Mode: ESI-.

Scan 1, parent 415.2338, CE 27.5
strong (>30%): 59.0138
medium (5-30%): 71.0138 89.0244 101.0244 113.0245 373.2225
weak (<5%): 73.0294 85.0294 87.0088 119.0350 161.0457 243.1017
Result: C21H35O8-; most likely C21H36O8 as [M-H]-. No structure assigned.

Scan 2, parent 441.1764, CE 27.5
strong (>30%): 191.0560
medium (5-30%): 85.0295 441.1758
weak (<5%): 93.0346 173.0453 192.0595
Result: Composition C21H29O10-; not identified further.

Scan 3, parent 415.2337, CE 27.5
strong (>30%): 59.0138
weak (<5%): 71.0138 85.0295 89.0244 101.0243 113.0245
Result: C21H35O8-; most likely C21H36O8 as [M-H]-. No structure assigned.

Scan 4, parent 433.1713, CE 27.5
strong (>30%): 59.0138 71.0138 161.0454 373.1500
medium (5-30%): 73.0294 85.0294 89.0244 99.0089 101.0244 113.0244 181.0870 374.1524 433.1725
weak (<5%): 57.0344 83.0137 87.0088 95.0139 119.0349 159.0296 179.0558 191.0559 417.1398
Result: Composition C19H29O11-; not identified further.

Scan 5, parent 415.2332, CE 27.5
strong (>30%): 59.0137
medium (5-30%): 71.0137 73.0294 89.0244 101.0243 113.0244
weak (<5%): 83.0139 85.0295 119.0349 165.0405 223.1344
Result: C21H35O8-; most likely C21H36O8 as [M-H]-. No structure assigned.

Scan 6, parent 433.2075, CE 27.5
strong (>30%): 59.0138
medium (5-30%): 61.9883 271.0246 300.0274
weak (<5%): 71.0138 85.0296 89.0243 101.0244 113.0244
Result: Composition C20H33O10-; not identified further.

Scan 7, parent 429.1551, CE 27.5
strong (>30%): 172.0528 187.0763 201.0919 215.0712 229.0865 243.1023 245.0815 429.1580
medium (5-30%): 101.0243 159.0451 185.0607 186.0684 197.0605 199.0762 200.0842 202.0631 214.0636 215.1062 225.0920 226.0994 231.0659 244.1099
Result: C23H25O8-; most likely C23H26O8 as [M-H]-. No structure assigned.

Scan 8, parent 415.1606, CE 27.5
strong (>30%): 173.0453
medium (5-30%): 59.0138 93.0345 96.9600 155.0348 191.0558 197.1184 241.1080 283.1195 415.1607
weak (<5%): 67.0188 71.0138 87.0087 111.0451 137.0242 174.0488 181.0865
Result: C19H27O10-; most likely C19H28O10 as [M-H]-. No structure assigned.

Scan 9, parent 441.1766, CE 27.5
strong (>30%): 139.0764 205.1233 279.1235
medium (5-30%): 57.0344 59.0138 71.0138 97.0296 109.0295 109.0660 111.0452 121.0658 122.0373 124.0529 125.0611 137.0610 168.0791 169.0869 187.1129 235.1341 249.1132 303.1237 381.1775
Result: C21H29O10-; most likely C21H30O10 as [M-H]-. No structure assigned. Likely class: Prenol lipids.

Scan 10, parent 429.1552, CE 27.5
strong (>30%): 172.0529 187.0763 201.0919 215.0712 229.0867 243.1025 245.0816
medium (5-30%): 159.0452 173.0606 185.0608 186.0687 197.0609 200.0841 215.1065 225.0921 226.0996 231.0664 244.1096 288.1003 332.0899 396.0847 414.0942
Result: C23H25O8-; most likely C23H26O8 as [M-H]-. No structure assigned.

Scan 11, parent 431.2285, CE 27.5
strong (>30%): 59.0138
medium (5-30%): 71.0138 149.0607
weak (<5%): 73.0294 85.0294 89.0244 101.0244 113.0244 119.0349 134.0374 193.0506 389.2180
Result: Composition C21H35O9-; not identified further.

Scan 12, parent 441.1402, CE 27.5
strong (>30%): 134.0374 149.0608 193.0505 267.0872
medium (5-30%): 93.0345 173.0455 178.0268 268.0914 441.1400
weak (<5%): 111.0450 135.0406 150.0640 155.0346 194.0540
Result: C20H25O11-; most likely C20H26O11 as [M-H]-. No structure assigned.

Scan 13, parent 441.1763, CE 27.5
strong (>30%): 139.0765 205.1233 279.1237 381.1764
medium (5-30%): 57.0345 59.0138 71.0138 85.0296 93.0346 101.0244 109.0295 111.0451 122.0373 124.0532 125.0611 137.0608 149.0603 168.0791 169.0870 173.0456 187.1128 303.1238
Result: C21H29O10-; most likely C21H30O10 as [M-H]-. No structure assigned.

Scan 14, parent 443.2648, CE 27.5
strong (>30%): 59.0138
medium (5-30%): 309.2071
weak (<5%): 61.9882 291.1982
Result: Composition C23H39O8-; not identified further.

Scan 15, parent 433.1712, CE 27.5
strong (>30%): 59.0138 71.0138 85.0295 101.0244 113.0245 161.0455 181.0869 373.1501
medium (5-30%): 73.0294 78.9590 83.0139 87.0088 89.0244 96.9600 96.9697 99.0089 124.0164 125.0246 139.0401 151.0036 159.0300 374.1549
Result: Composition C19H29O11-; not identified further.

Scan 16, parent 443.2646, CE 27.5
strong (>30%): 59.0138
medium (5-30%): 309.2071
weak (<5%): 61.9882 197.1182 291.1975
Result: Composition C23H39O8-; not identified further.

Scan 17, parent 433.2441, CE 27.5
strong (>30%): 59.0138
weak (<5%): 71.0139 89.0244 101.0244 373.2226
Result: Composition C21H37O9-; not identified further.

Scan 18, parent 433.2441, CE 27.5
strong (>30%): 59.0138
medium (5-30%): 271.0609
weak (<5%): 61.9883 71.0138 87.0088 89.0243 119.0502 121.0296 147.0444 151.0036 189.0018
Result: Composition C21H37O9-; not identified further.

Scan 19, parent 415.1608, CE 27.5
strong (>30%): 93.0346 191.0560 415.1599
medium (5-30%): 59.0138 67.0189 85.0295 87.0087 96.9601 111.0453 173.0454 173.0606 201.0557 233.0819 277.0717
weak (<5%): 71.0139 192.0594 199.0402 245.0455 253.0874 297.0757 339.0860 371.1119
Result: C19H27O10-; most likely C19H28O10 as [M-H]-. No structure assigned.

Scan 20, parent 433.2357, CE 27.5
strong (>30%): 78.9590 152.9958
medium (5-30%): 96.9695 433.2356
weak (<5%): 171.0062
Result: C21H38O7P-; most likely C21H39O7P as [M-H]-. No structure assigned. Likely class: Glycerophospholipids.

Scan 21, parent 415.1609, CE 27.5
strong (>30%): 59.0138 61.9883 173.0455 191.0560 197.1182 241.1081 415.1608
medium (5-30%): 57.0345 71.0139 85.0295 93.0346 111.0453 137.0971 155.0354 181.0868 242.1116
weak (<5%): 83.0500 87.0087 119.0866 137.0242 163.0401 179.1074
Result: Composition C19H27O10-; not identified further.

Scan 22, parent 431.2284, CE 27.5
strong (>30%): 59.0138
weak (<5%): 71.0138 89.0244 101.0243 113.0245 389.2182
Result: Composition C21H35O9-; not identified further.

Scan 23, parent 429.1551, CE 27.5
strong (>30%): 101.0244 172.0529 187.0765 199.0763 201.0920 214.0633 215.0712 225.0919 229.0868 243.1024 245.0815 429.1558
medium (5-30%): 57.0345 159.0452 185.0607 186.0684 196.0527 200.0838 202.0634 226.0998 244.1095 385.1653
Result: C23H25O8-; most likely C23H26O8 as [M-H]-. No structure assigned.

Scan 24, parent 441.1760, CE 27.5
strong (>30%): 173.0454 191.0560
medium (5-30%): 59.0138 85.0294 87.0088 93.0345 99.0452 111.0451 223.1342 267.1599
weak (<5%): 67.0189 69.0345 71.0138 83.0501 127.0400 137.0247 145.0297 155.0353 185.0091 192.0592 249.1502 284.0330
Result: C21H29O10-; most likely C21H30O10 as [M-H]-. No structure assigned.

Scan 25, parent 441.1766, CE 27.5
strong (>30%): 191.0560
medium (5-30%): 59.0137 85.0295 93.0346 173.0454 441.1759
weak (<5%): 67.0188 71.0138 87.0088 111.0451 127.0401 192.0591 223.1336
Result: C21H29O10-; most likely C21H30O10 as [M-H]-. No structure assigned.
